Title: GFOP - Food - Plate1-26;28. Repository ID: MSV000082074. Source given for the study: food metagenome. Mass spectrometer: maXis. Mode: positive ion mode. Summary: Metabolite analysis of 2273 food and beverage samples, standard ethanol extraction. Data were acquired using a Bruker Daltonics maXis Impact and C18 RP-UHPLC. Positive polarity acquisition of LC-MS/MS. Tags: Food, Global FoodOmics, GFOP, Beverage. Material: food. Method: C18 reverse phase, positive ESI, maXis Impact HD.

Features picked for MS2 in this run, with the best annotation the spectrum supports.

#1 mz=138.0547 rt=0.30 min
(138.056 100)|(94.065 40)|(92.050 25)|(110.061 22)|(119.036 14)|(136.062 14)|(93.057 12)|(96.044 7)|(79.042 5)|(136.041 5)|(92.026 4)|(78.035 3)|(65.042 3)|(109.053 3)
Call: Formula C7H7NO2, ion [M+H]+. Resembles Trigonelline (C[n+]1cccc(C(=O)[O-])c1) but not peak for peak; possibly an isomer.
Fragment ions: 78.035 C5H4N+ (loss of C2H4O2) | 79.042 C5H5N+• | 92.050 C6H6N+ (loss of CH2O2) | 93.057 C6H7N+• | 94.065 C6H8N+ (loss of CO2) | 96.044 C5H6NO+ (loss of C2H2O) | 110.061 C6H8NO+ (loss of CO) | 138.056 C7H8NO2+ precursor

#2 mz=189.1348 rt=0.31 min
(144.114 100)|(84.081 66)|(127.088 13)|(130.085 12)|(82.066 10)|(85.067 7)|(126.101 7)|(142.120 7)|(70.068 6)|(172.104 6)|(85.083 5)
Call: C7H16N4O2, seen as [M+H]+. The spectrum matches Homoarginine, N=C(N)NCCCCC(N)C(=O)O (MSI level 2).
Fragment ions: 84.081 C5H10N+ | 130.085 C6H12NO2+ from *CCCCC(N)C(=O)O | 144.114 C6H14N3O+ (loss of CH3NO)

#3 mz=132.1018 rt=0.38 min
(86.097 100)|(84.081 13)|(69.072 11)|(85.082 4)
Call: Likely formula C6H13NO2 ([M+H]+, ion C6H14NO2+). Likely class: Carboxylic acids and derivatives. Estimated probability 0.98.
Candidates for C6H13NO2 [M+H]+, with the chance of each: Leucine, CC(C)CC(N)C(=O)O: 0.32 | Isoleucine, CCC(C)C(N)C(=O)O: 0.10 | Norleucine, CCCCC(N)C(=O)O: 0.06 | something else: 0.52
Fragment ions: 84.081 C5H10N+ (loss of CH4O2) | 86.097 C5H12N+ (loss of CH2O2)
